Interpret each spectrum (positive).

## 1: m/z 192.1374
91.052  41 / 100.074  30 <C5H10NO+> / 118.069  53 / 119.010  33 / 119.048  684 <C8H7O+> / 133.927  24 / 135.042  28 / 156.016  23 / 156.076  41 / 159.101  45 / 192.137  1000 <C12H18NO+ (precursor)>
-> Ion formula C12H18NO+; adduct and structure open. Class: Benzene and substituted derivatives. It comes off at 3.3 min.

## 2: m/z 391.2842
81.071  153 <C6H9+> / 111.085  99 / 111.116  128 <C8H15+> / 128.065  106 / 131.083  164 / 135.115  208 <C10H15+> / 142.124  146 / 143.077  106 / 145.101  164 <C11H13+> / 147.117  113 <C11H15+> / 155.087  109 / 159.116  106 <C12H15+> / 160.022  135 / 189.120  95 / 213.160  95 / 258.093  95 / 319.231  102 / 337.254  124 / 355.261  1000 <C24H35O2+> / 356.273  182 / 356.300  230 / 373.274  339 <C24H37O3+>
-> Ion formula C24H39O4+; adduct and structure open. It comes off at 3.4 min.

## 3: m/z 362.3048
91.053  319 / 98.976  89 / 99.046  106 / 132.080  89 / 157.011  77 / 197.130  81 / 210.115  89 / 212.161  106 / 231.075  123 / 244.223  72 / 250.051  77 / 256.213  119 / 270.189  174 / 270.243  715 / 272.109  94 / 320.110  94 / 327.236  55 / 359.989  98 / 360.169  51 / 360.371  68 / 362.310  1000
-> Unknown. It comes off at 3.5 min.

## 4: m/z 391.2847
107.084  96 <C8H11+> / 131.084  63 <C10H11+> / 145.099  56 <C11H13+> / 147.113  59 / 159.119  53 / 161.130  70 / 175.148  54 <C13H19+> / 199.147  88 <C15H19+> / 201.164  104 / 215.179  300 <C16H23+> / 233.188  73 / 247.171  56 / 309.256  143 <C23H33+> / 319.239  86 <C24H31+> / 327.268  1000 <C23H35O+> / 328.272  126 / 337.251  249 <C24H33O+> / 353.252  70 / 355.264  696 <C24H35O2+> / 356.267  155 / 373.273  843 <C24H37O3+> / 374.279  157
-> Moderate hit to 12-Ketolithocholic acid, CC(CCC(=O)O)C1CCC2C3CCC4CC(O)CCC4(C)C3CC(=O)C12C; C24H38O4 as [M+H]+. The formula is firmer than the structure. It comes off at 3.6 min.

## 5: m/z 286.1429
86.095  70 <C5H12N+> / 112.076  125 <C6H10NO+> / 115.054  604 <C9H7+> / 122.098  61 / 131.045  64 / 135.043  280 <C8H7O2+> / 137.049  76 / 143.048  510 <C10H7O+> / 144.051  85 / 151.094  128 / 159.043  137 <C10H7O2+> / 163.081  111 / 171.043  187 <C11H7O2+> / 191.972  67 / 201.054  1000 <C12H9O3+> / 202.059  163 / 218.119  55 / 233.094  64 / 236.827  102 / 268.094  70 / 280.102  73 / 286.142  750 <C17H20NO3+ (precursor)>
-> [M+H]+ of C17H19NO3. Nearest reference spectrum Piperine, O=C(C=CC=Cc1ccc2c(c1)OCO2)N1CCCCC1; the fit is partial, so an isomer is as likely. It comes off at 3.8 min.

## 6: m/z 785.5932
121.100  32 / 133.100  72 <C10H13+> / 135.117  81 <C10H15+> / 147.117  85 <C11H15+> / 149.132  94 <C11H17+> / 159.115  35 / 161.133  39 / 175.145  70 / 189.161  38 / 201.164  55 <C15H21+> / 215.177  64 / 243.212  48 / 247.169  50 <C16H23O2+> / 249.184  49 <C16H25O2+> / 261.185  94 <C17H25O2+> / 321.260  44 / 339.273  73 / 357.277  1000 <C24H37O2+> / 358.282  294 / 375.288  134 <C24H39O3+>
-> Ion formula C48H81O8+; adduct and structure open. It comes off at 3.8 min.
Possible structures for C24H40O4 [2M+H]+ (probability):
ChenoDeoxyCholic acid, CC(CCC(=O)O)C1CCC2C3C(O)CC4CC(O)CCC4(C)C3CCC12C: 30%
Hyodeoxycholic acid, CC(CCC(=O)O)C1CCC2C3CC(O)C4CC(O)CCC4(C)C3CCC12C: 6%
none of these: 64%

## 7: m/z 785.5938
109.101  36 / 121.099  30 / 133.100  56 <C10H13+> / 135.116  82 <C10H15+> / 147.116  72 <C11H15+> / 149.132  37 / 161.131  71 <C12H17+> / 175.148  33 / 195.139  50 / 201.163  32 / 215.179  58 <C16H23+> / 221.154  38 / 243.209  32 / 247.169  46 <C16H23O2+> / 261.184  45 <C17H25O2+> / 339.269  92 <C24H35O+> / 357.279  1000 <C24H37O2+> / 358.283  251 / 359.286  33 / 375.290  211 <C24H39O3+> / 376.295  55
-> Ion formula C48H81O8+; adduct and structure open. Class: Steroids and steroid derivatives. It comes off at 3.8 min.
Possible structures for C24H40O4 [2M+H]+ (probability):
ChenoDeoxyCholic acid, CC(CCC(=O)O)C1CCC2C3C(O)CC4CC(O)CCC4(C)C3CCC12C: 30%
Hyodeoxycholic acid, CC(CCC(=O)O)C1CCC2C3CC(O)C4CC(O)CCC4(C)C3CCC12C: 6%
none of these: 64%

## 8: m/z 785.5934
135.117  37 / 147.116  50 <C11H15+> / 161.132  41 <C12H17+> / 339.268  102 <C24H35O+> / 357.279  1000 <C24H37O2+> / 358.281  233 / 375.289  295 <C24H39O3+> / 376.292  76
-> Ion formula C48H81O8+; adduct and structure open. Class: Steroids and steroid derivatives. It comes off at 3.8 min.
Possible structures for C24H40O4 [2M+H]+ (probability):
ChenoDeoxyCholic acid, CC(CCC(=O)O)C1CCC2C3C(O)CC4CC(O)CCC4(C)C3CCC12C: 30%
Hyodeoxycholic acid, CC(CCC(=O)O)C1CCC2C3CC(O)C4CC(O)CCC4(C)C3CCC12C: 6%
none of these: 64%

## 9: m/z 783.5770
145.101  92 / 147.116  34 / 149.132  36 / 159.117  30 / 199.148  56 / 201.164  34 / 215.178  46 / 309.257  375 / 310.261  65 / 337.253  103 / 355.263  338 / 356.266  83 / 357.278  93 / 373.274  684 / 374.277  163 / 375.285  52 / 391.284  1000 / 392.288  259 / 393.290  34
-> No annotation. It comes off at 3.9 min.

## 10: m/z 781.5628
145.101  187 <C11H13+> / 147.116  49 <C11H15+> / 149.132  82 <C11H17+> / 159.116  48 <C12H15+> / 199.148  92 <C15H19+> / 201.164  62 <C15H21+> / 213.164  57 <C16H21+> / 215.179  81 <C16H23+> / 227.179  50 <C17H23+> / 245.152  46 <C16H21O2+> / 309.258  669 <C23H33+> / 310.261  157 / 319.242  52 <C24H31+> / 327.269  47 / 337.252  205 <C24H33O+> / 338.257  43 / 355.264  583 <C24H35O2+> / 356.267  149 / 373.274  821 <C24H37O3+> / 374.278  212 / 391.285  1000 <C24H39O4+> / 392.288  260
-> Ion formula C48H77O8+; adduct and structure open. It comes off at 3.9 min.

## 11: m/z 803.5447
309.258  31 / 355.265  44 / 392.250  58 / 401.253  78 <C21H37O7+> / 401.756  41 / 413.267  1000 / 414.270  228 / 415.275  31 / 429.233  50 / 447.243  60 / 605.397  167 <C33H58NaO8+> / 605.900  123 / 606.402  44
-> Ion formula C48H76NaO8+; adduct and structure open. It comes off at 3.9 min.

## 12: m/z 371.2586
119.085  190 <C9H11+> / 123.079  106 <C8H11O+> / 144.086  133 / 145.097  272 / 147.117  541 <C11H15+> / 157.103  136 / 159.116  106 <C12H15+> / 179.145  103 / 187.149  125 / 199.147  326 <C15H19+> / 209.131  139 <C16H17+> / 211.140  147 / 213.165  106 / 243.137  139 <C16H19O2+> / 307.241  163 <C23H31+> / 308.241  125 / 325.252  1000 <C23H33O+> / 326.251  114 / 337.253  168 / 353.240  207 / 355.269  130 / 371.258  524 <C24H35O3+ (precursor)>
-> Ion formula C24H35O3+; adduct and structure open. It comes off at 3.9 min.

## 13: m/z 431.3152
93.068  101 <C7H9+> / 109.104  97 / 125.095  101 <C8H13O+> / 128.060  160 / 129.070  101 <C10H9+> / 143.086  133 <C11H11+> / 145.098  193 / 157.103  200 / 159.131  99 / 169.097  117 / 183.115  153 <C14H15+> / 184.119  101 / 225.163  108 <C17H21+> / 235.172  203 / 249.159  95 / 269.187  108 / 287.198  379 <C19H27O2+> / 377.280  189 <C27H37O+> / 395.293  1000 <C27H39O2+> / 396.297  131 / 413.305  353 <C27H41O3+> / 431.317  149 <C27H43O4+ (precursor)>
-> Ion formula C27H43O4+; adduct and structure open. It comes off at 4.0 min.

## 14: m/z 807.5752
357.280  156 <C24H37O2+> / 358.284  41 / 395.232  34 / 413.236  70 / 415.282  1000 / 416.284  182 / 417.287  34 / 431.248  101 / 432.251  43 / 433.291  147 / 449.258  137 / 467.265  50 <C25H39O8+> / 608.419  257 / 608.921  153 / 609.425  69
-> Ion formula C48H80NaO8+; adduct and structure open. It comes off at 4.2 min.

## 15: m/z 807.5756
357.278  170 <C24H37O2+> / 358.280  43 / 413.239  108 / 414.241  31 / 415.282  1000 / 416.286  242 / 417.290  42 / 431.247  127 / 433.294  149 / 449.259  144 / 450.260  55 / 467.270  37 / 608.422  158 / 608.922  136 / 609.422  40 / 807.574  37 <C48H80NaO8+ (precursor)>
-> Ion formula C48H80NaO8+; adduct and structure open. Class: Steroids and steroid derivatives. It comes off at 4.2 min.

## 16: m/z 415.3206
105.069  59 <C8H9+> / 107.085  33 / 145.099  43 / 149.133  38 / 159.117  66 <C12H15+> / 161.130  52 / 173.132  50 <C13H17+> / 199.146  37 / 213.167  38 / 215.177  31 / 241.192  53 <C18H25+> / 255.213  41 / 287.201  66 <C19H27O2+> / 301.214  46 <C20H29O2+> / 303.231  33 / 315.232  35 / 397.310  1000 <C27H41O2+> / 398.314  288 / 399.314  60 / 413.281  51 / 415.322  276 <C27H43O3+ (precursor)>
-> Ion formula C27H43O3+; adduct and structure open. It comes off at 4.3 min.

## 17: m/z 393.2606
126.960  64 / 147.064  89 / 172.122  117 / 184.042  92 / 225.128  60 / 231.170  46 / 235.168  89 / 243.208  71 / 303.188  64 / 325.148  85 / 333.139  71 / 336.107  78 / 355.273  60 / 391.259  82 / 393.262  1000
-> Not annotated. It comes off at 4.3 min.

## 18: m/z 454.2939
81.072  48 / 85.028  44 <C4H5O2+> / 85.100  66 <C6H13+> / 89.060  53 <C4H9O2+> / 119.088  47 / 123.114  44 / 155.012  65 / 165.163  50 <C12H21+> / 173.079  50 <C8H13O4+> / 235.086  44 / 282.277  185 <C18H36NO+> / 309.302  53 / 313.275  1000 / 314.277  246 / 367.303  50 / 394.244  87 / 411.366  54 / 436.281  45 <C21H43NO6P+> / 439.357  48 / 441.109  44 / 442.191  44 / 454.292  294 <C21H45NO7P+ (precursor)>
-> Fragments are those of a lysophosphatidylethanolamine. Mass fits LPE 16:0, C21H44NO7P, as [M+H]+. The spectrum gives chain length, not branching or attachment site. It comes off at 4.7 min.

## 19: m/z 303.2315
81.068  81 / 105.074  32 / 109.102  26 / 121.102  70 / 135.112  44 / 149.133  22 <C11H17+> / 161.132  122 <C12H17+> / 173.129  21 / 175.148  52 <C13H19+> / 181.125  41 / 189.164  119 <C14H21+> / 193.122  27 <C12H17O2+> / 195.134  49 / 207.139  39 / 229.194  101 <C17H25+> / 233.153  38 <C15H21O2+> / 247.168  88 <C16H23O2+> / 257.220  26 / 267.207  38 / 285.221  194 <C20H29O+> / 286.226  48 / 303.232  1000 <C20H31O2+ (precursor)>
-> Ion formula C20H31O2+; adduct and structure open. It comes off at 4.8 min.

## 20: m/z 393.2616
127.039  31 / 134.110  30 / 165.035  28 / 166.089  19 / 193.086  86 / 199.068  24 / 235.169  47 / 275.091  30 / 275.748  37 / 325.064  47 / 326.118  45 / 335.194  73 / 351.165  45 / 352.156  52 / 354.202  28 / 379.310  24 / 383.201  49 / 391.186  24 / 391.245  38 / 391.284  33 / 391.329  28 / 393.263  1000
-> Not annotated. It comes off at 4.8 min.

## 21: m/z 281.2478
81.069  177 <C6H9+> / 95.086  366 <C7H11+> / 97.101  437 <C7H13+> / 107.084  110 / 111.116  347 <C8H15+> / 125.131  141 <C9H17+> / 133.100  113 <C10H13+> / 135.117  166 <C10H15+> / 149.129  136 / 165.168  121 / 167.146  177 / 175.147  115 / 179.145  189 / 181.157  153 <C12H21O+> / 183.140  124 / 193.160  144 / 221.225  124 <C16H29+> / 245.226  777 <C18H29+> / 246.231  127 / 263.238  1000 <C18H31O+> / 264.238  350 / 281.246  186 <C18H33O2+ (precursor)>
-> Likely formula C18H32O2 ([M+H]+, ion C18H33O2+). It comes off at 5.0 min.

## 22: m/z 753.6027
81.070  32 / 95.084  31 / 121.101  39 / 135.115  65 <C10H15+> / 149.131  107 <C11H17+> / 163.148  40 / 177.162  38 / 195.137  66 <C12H19O2+> / 209.153  57 <C13H21O2+> / 223.169  37 / 249.184  58 <C16H25O2+> / 263.203  39 / 323.273  66 <C24H35+> / 341.284  152 <C24H37O+> / 342.288  44 / 359.294  1000 <C24H39O2+> / 360.296  203
-> Ion formula C48H81O6+; adduct and structure open. Class: Steroids and steroid derivatives. It comes off at 5.2 min.

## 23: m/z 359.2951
81.069  170 <C6H9+> / 93.070  171 <C7H9+> / 95.085  256 <C7H11+> / 107.085  164 <C8H11+> / 109.100  354 <C8H13+> / 121.100  280 <C9H13+> / 123.117  259 <C9H15+> / 135.114  274 / 137.130  164 / 147.116  224 <C11H15+> / 149.132  487 <C11H17+> / 150.135  106 / 151.147  228 <C11H19+> / 161.132  98 <C12H17+> / 163.145  243 / 177.162  217 <C13H21+> / 195.138  271 <C12H19O2+> / 249.186  134 / 263.200  168 <C17H27O2+> / 277.215  102 <C18H29O2+> / 323.273  226 <C24H35+> / 359.294  1000 <C24H39O2+ (precursor)>
-> Ion formula C24H39O2+; adduct and structure open. It comes off at 5.2 min.

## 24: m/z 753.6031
81.070  42 <C6H9+> / 95.085  56 <C7H11+> / 109.100  51 <C8H13+> / 121.100  52 <C9H13+> / 135.116  108 <C10H15+> / 147.117  41 <C11H15+> / 149.132  113 <C11H17+> / 163.147  88 <C12H19+> / 177.163  60 <C13H21+> / 181.121  45 <C11H17O2+> / 195.136  72 <C12H19O2+> / 203.178  45 <C15H23+> / 209.152  39 / 223.170  41 <C14H23O2+> / 249.185  44 <C16H25O2+> / 263.199  48 <C17H27O2+> / 323.274  53 <C24H35+> / 341.284  166 <C24H37O+> / 342.288  42 / 359.295  1000 <C24H39O2+> / 360.298  249
-> Ion formula C48H81O6+; adduct and structure open. It comes off at 5.2 min.

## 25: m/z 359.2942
81.070  218 <C6H9+> / 93.070  86 <C7H9+> / 95.085  213 <C7H11+> / 107.084  120 <C8H11+> / 109.100  194 <C8H13+> / 121.100  156 <C9H13+> / 123.116  95 <C9H15+> / 135.117  259 <C10H15+> / 149.132  260 <C11H17+> / 151.111  101 <C10H15O+> / 163.148  212 <C12H19+> / 177.163  138 <C13H21+> / 181.124  125 / 189.165  73 / 195.136  224 <C12H19O2+> / 203.176  69 / 209.153  130 <C13H21O2+> / 249.184  124 <C16H25O2+> / 263.201  156 <C17H27O2+> / 323.274  134 <C24H35+> / 341.285  140 <C24H37O+> / 359.295  1000 <C24H39O2+ (precursor)>
-> Ion formula C24H39O2+; adduct and structure open. It comes off at 5.2 min.
